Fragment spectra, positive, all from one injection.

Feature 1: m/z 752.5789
331.192	46	C20H27O4+
349.203	71	C20H29O5+
367.209	41
367.336	73	C27H43+
369.353	924	C27H45+
370.353	40
699.531	94
717.542	121
735.559	159	C47H75O6+
752.585	999	precursor
Interpretation: Ion C47H78NO6+, likely [M+NH4]+ of C47H74O6; structure open. Class: Steroids and steroid derivatives. (p = 0.95). Retention time: 6.7 min.

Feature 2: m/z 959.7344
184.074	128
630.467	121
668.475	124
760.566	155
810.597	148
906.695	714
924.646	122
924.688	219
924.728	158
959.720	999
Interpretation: Unassigned. Retention time: 6.7 min.

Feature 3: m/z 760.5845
86.099	11
125.000	26	C2H6O4P+
184.074	311	C5H15NO4P+
184.962	21
185.071	8
496.339	20	C24H51NO7P+
504.343	8
577.517	9
758.144	61
760.582	999	precursor
Interpretation: PC 34:1, C42H82NO8P, [M+H]+; phosphatidylcholine by its class-specific fragments. Retention time: 6.7 min.

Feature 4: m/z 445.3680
139.075	104	C8H11O2+
149.134	28	C11H17+
163.148	36	C12H19+
165.092	34	C10H13O2+
193.087	34	C11H13O3+
289.290	88	C21H37+
307.298	143	C21H39O+
417.374	65	C28H49O2+
427.359	84	C29H47O2+
445.368	999	precursor
Interpretation: Ion formula C29H49O3+; adduct and structure open. (p = 0.98). Retention time: 6.8 min.

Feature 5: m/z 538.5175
252.268	62	C17H34N+
264.269	747	C18H34N+
281.053	24
282.279	105	C18H36NO+
283.050	27
490.497	32
502.499	84	C34H64NO+
505.103	25
520.508	999	C34H66NO2+
538.520	133	precursor
Interpretation: [M+H]+ of Cer 18:1;O2/16:0, C34H67NO3 (rule-based lipid annotation). Retention time: 6.9 min.

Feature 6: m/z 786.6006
86.098	13
125.000	31	C2H6O4P+
184.073	329	C5H15NO4P+
184.850	17
184.962	26
185.069	20
185.169	16
524.370	30	C26H55NO7P+
784.076	102
786.597	999	precursor
Interpretation: [M+H]+ of PC 36:2, C44H84NO8P (rule-based lipid annotation). Retention time: 6.9 min.

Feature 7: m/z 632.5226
243.213	32
261.220	43
335.258	134	C21H35O3+
337.272	233
369.353	184	C27H45+
370.354	46
397.389	37
597.486	999	C39H65O4+
615.498	458	C39H67O5+
632.522	647	precursor
Interpretation: Head-group and chain ions give diacylglycerol: DG 18:2_18:3, C39H66O5, [M+NH4]+. Retention time: 7.0 min.

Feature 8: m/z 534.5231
252.269	112	C17H34N+
264.269	999	C18H34N+
270.279	26
282.279	168	C18H36NO+
504.514	43	C34H66NO+
516.514	138	C35H66NO+
532.808	11
534.524	942	precursor
Interpretation: Ion formula C35H68NO2+; adduct and structure open. (p = 1.00). Retention time: 7.1 min.

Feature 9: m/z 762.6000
86.098	8
125.000	23	C2H6O4P+
184.073	333	C5H15NO4P+
184.961	6
492.344	11
510.353	18
579.530	8
760.151	58
762.597	999	precursor
Interpretation: PC 34:0, C42H84NO8P, [M+H]+; phosphatidylcholine by its class-specific fragments. Sum composition; the individual chains are not resolved. Retention time: 7.2 min.

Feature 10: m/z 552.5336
252.269	71	C17H34N+
264.269	754	C18H34N+
270.281	21
282.279	108	C18H36NO+
504.511	40
516.511	98
534.524	999	C35H68NO2+
552.533	198	precursor
Interpretation: [M+H]+ of Cer 18:1;O2/17:0, C35H69NO3 (rule-based lipid annotation). Retention time: 7.3 min.

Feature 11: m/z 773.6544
184.074	999	C5H15NO4P+
185.076	45
369.353	69	C27H45+
370.358	94
371.363	37
405.192	35
755.642	28
756.555	38
756.598	27
762.600	39
Interpretation: Level 3: SM 39:1;O2 | C44H89N2O6P | [M+H]+. Retention time: 7.4 min.

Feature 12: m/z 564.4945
161.095	339	C11H13O+
165.054	103	C9H9O3+
203.107	291	C13H15O2+
217.162	74
221.118	199	C13H17O3+
473.399	400
491.412	185	C31H55O4+
519.466	67
529.461	999	C35H61O3+
564.494	133	precursor
Interpretation: Ion C35H66NO4+, likely [M+NH4]+ of C35H62O4; structure open. Class: Fatty Acyls. (p = 0.99). Retention time: 7.4 min.
Possible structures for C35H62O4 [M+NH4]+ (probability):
CCCCCCCCCCCCCCCCCCOC(=O)CC(O)c1cc(C(C)(C)C)c(O)c(C(C)(C)C)c1 32%
CCCCCCCCCCCCCCCCCCOC(=O)C(CO)c1cc(C(C)(C)C)c(O)c(C(C)(C)C)c1 4%
CCCCCCCCCCCCCCCCCCOC(=O)C(O)Cc1cc(C(C)(C)C)c(O)c(C(C)(C)C)c1 4%
CCCCCCCCCCCCCCCCCCOC(=O)CCc1cc(C(C)(C)C)c(OO)c(C(C)(C)C)c1 4%
other 56%

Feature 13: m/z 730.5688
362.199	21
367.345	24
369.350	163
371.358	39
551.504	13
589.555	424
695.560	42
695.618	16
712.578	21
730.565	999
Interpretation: No annotation. Retention time: 7.5 min.

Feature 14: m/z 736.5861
147.116	27
315.196	47	C20H27O3+
333.206	127	C20H29O4+
351.216	94	C20H31O5+
369.352	999	C27H45+
370.352	33
683.541	37
701.549	110	C47H73O4+
719.562	157	C47H75O5+
736.586	758	precursor
Interpretation: Ion C47H78NO5+, likely [M+NH4]+ of C47H74O5; structure open. (p = 0.94). Retention time: 7.5 min.

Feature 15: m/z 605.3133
215.143	26	C15H19O+
223.052	58	C11H12O3P+
271.207	66	C19H27O+
279.115	189	C15H20O3P+
297.125	32
335.178	139	C19H28O3P+
343.087	24
493.193	22
549.253	36
605.317	999	precursor
Interpretation: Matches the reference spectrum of Bis (2,4-di-tert-butylphenyl) pentaerythritol diphosphite. Formula C33H50O6P2, ion [M+H]+, structure CC(C)(C)c1ccc(OP2OCC3(CO2)COP(Oc2ccc(C(C)(C)C)cc2C(C)(C)C)OC3)c(C(C)(C)C)c1. Retention time: 7.5 min.

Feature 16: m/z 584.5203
285.243	74	C17H33O3+
311.259	89	C19H35O3+
313.274	118	C19H37O3+
339.288	79	C21H39O3+
369.355	26
547.752	13
549.487	999	C35H65O4+
567.495	42
584.521	198	precursor
Interpretation: Ion C35H70NO5+, likely [M+NH4]+ of C35H66O5; structure open. Class: Glycerolipids. (p = 1.00). Retention time: 7.5 min.

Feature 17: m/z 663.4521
327.075	13
383.140	33	C22H24O4P+
439.203	108	C26H32O4P+
495.266	368	C30H40O4P+
551.327	361	C34H48O4P+
607.390	459	C38H56O4P+
661.334	7
663.453	999	precursor
Interpretation: C42H63O4P, seen as [M+H]+. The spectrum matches Tris(2,4-di-tert-butylphenyl)phosphate, CC(C)(C)c1ccc(OP(=O)(Oc2ccc(C(C)(C)C)cc2C(C)(C)C)Oc2ccc(C(C)(C)C)cc2C(C)(C)C)c(C(C)(C)C)c1 (MSI level 2). Retention time: 7.7 min.

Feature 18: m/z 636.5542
245.227	11
263.237	17
265.251	12
337.274	301	C21H37O3+
339.290	337	C21H39O3+
601.519	999	C39H69O4+
619.529	149	C39H71O5+
636.556	405	precursor
Interpretation: [M+NH4]+ of DG 18:1_18:2, C39H70O5 (rule-based lipid annotation). Retention time: 7.7 min.

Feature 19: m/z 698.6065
259.239	59
295.228	61	C18H31O3+
367.337	710	C27H43+
369.351	999	C27H45+
425.323	105
579.523	135
645.559	92	C45H73O2+
663.547	52
663.568	188
681.581	56	C45H77O4+
Interpretation: Lipid CE 18:2;O2 (C45H76O4, [M+NH4]+); chains and positions are not fixed. (p = 0.91). Retention time: 7.9 min.

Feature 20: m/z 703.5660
147.117	24	C11H15+
161.132	24	C12H17+
175.149	17
243.212	18
317.211	102	C20H29O3+
335.222	79	C20H31O4+
369.352	562	C27H45+
370.353	16
685.552	157
703.564	999	precursor
Interpretation: Ion formula C47H75O4+; adduct and structure open. Class: Steroids and steroid derivatives. (p = 0.93). Retention time: 7.9 min.

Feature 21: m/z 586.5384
239.237	17
257.250	12
313.274	449	C19H37O3+
341.299	12
369.349	17
551.503	999	C35H67O4+
569.516	38
569.555	11
586.537	155	precursor
Interpretation: Level 3: DG 16:0_16:0 | C35H68O5 | [M+NH4]+. Branching and the place of the chain on the backbone are not determined. Retention time: 8.0 min.

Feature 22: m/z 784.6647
184.073	137	C9H12O4+•
264.268	265	C18H34N+
369.353	241	C27H45+
451.309	91
577.519	144	C37H69O4+
586.587	112
604.602	488	C40H78NO2+
643.595	98
766.654	999	C46H88NO7+
784.656	596
Interpretation: Ion C46H90NO8+, likely [M+H]+ of C46H89NO8; structure open. (p = 0.95). Retention time: 8.0 min.

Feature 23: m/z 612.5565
239.238	12
265.252	12
313.274	565	C19H37O3+
339.290	564	C21H39O3+
577.519	999	C37H69O4+
595.528	92	C37H71O5+
612.554	378	precursor
Interpretation: Level 3: DG 16:0_18:1 | C37H70O5 | [M+NH4]+. Retention time: 8.0 min.

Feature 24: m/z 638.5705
265.249	28
337.274	15
339.290	965	C21H39O3+
341.303	14
603.535	999	C39H71O4+
621.321	12
621.546	114	C39H73O5+
638.573	536	precursor
Interpretation: Level 3: DG 18:1_18:1 | C39H72O5 | [M+NH4]+. Retention time: 8.1 min.

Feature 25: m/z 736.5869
315.195	57	C20H27O3+
333.207	87	C20H29O4+
351.217	173	C20H31O5+
369.352	999	C27H45+
383.366	206	C28H47+
437.326	59	C26H45O5+
603.535	81	C39H71O4+
701.556	74	C47H73O4+
719.560	354	C47H75O5+
736.596	476	precursor
Interpretation: Ion C47H78NO5+, likely [M+NH4]+ of C47H74O5; structure open. (p = 0.92). Retention time: 8.1 min.

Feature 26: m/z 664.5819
337.275	79	C21H37O3+
339.291	29
341.303	15
365.307	45	C23H41O3+
367.321	78	C23H43O3+
552.343	15
608.397	43
629.550	999	C41H73O4+
647.559	122	C41H75O5+
664.580	325
Interpretation: Ion C41H78NO5+, likely [M+NH4]+ of C41H74O5; structure open. (p = 0.99). Retention time: 8.3 min.

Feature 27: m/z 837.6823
654.615	124
778.609	250	C44H86NNaO6P+
834.993	7
837.681	999	precursor
Interpretation: Lipid SM 42:1;O2 (C47H95N2O6P, [M+Na]+); chains and positions are not fixed. (p = 0.94). Retention time: 8.3 min.

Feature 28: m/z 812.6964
184.072	27
264.269	218	C18H34N+
453.359	36
479.373	68
577.518	29
614.619	126
632.632	450	C42H82NO2+
650.640	64
794.685	999	C48H92NO7+
812.692	609	precursor
Interpretation: Level 3: C48H93NO8 | [M+H]+ | HexCer 18:1;O2/24:0 or isomer. Retention time: 8.3 min.

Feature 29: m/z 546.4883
147.044	61	C9H7O2+
165.053	117
203.108	41	C13H15O2+
221.116	165
259.170	230	C17H23O2+
277.181	32
427.294	19
473.400	104	C31H53O3+
529.372	50
529.460	999	C35H61O3+
Interpretation: Ion formula C35H64NO3+; adduct and structure open. (p = 1.00). Retention time: 8.4 min.

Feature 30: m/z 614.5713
267.270	19	C18H35O+
313.274	154	C19H37O3+
327.288	77
341.304	170	C21H41O3+
579.535	999	C37H71O4+
597.547	40
614.573	156	precursor
Interpretation: Level 3: C37H72O5 | [M+NH4]+ | DG 34:0 or isomer. Retention time: 8.5 min.

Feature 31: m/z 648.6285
252.268	40
264.269	429	C18H34N+
282.278	74
369.354	19
600.606	31
612.609	103	C42H78NO+
630.617	999	C42H80NO2+
648.627	258	precursor
Interpretation: Head-group and chain ions give ceramide: Cer 18:1;O2/24:1, C42H81NO3, [M+H]+. Retention time: 8.5 min.

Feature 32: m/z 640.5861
313.277	12
339.287	161
341.305	177	C21H41O3+
367.321	15
605.548	999	C39H73O4+
623.560	39
640.584	174	precursor
Interpretation: Ion C39H78NO5+, likely [M+NH4]+ of C39H74O5; structure open. (p = 1.00). Retention time: 8.5 min.

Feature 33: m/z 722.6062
147.117	26
161.132	30
175.148	18
243.211	24
301.216	53	C20H29O2+
319.227	91	C20H31O3+
369.351	999	C27H45+
669.558	40
687.568	121
722.606	280	precursor
Interpretation: Lipid CE 20:4;O2 (C47H76O4, [M+NH4]+); chains and positions are not fixed. (p = 0.93). Retention time: 8.6 min.

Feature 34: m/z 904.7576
277.216	38	C18H29O2+
489.357	69	C30H49O5+
575.502	294	C37H67O4+
589.480	190
613.481	347
615.494	42
745.595	277	C46H81O7+
851.709	120
869.720	427	C55H97O7+
904.756	999	precursor
Interpretation: Ion C55H102NO8+, likely [M+NH4]+ of C55H98O8; structure open. (p = 0.98). Retention time: 8.6 min.

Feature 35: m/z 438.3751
89.062	191
133.086	101
149.025	131
177.111	78
239.149	999	C10H23O6+
317.995	70
403.240	78
421.212	60
421.255	73
421.353	721	C23H49O6+
Interpretation: Ion C23H52NO6+, likely [M+NH4]+ of C23H48O6; structure open. (p = 0.95). Retention time: 8.7 min.
Possible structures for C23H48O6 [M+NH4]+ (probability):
2-[2-[2-[2-(2-tridecoxyethoxy)ethoxy]ethoxy]ethoxy]ethanol, CCCCCCCCCCCCCOCCOCCOCCOCCOCCO 16%
CCCCCCCCCCCC(C)OCCOCCOCCOCCOCCO (in silico) 8%
CC(C)CC(C)CCCC(C)CCOCCOCCOCCOCCOCCO 3%
other 73%

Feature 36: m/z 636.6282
250.253	27
252.269	40	C17H34N+
264.269	456	C18H34N+
282.279	74	C18H36NO+
354.377	15
588.607	30
600.606	116	C41H78NO+
618.618	999	C41H80NO2+
636.625	293	precursor
Interpretation: Fragments are those of a ceramide. Mass fits Cer 18:1;O2/23:0, C41H81NO3, as [M+H]+. Retention time: 8.8 min.

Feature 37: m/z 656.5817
383.314	318
411.348	272	C25H47O4+
439.378	628	C27H51O4+
467.406	129
495.439	172	C31H59O4+
523.469	118
551.508	47
621.579	49
639.592	55
656.583	999	precursor
Interpretation: [M+NH4]+ of TG 36:0, C39H74O6 (rule-based lipid annotation). Retention time: 8.8 min.

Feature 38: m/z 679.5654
161.133	24
233.226	15
243.209	21
259.237	15
293.212	193	C18H29O3+
311.220	122
369.351	999	C27H45+
370.356	19
579.480	18
679.572	297	precursor
Interpretation: Ion formula C45H75O4+; adduct and structure open. Class: Steroids and steroid derivatives. (p = 0.98). Retention time: 8.8 min.

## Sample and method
Sample origin: Rattus norvegicus
Time: 52 weeks of diet
Genotype: high capacity runner
Feeding state: Fast
Material: plasma
Treatment: ad libitum feeding
Method: reversed phase LC-QTOF
Project: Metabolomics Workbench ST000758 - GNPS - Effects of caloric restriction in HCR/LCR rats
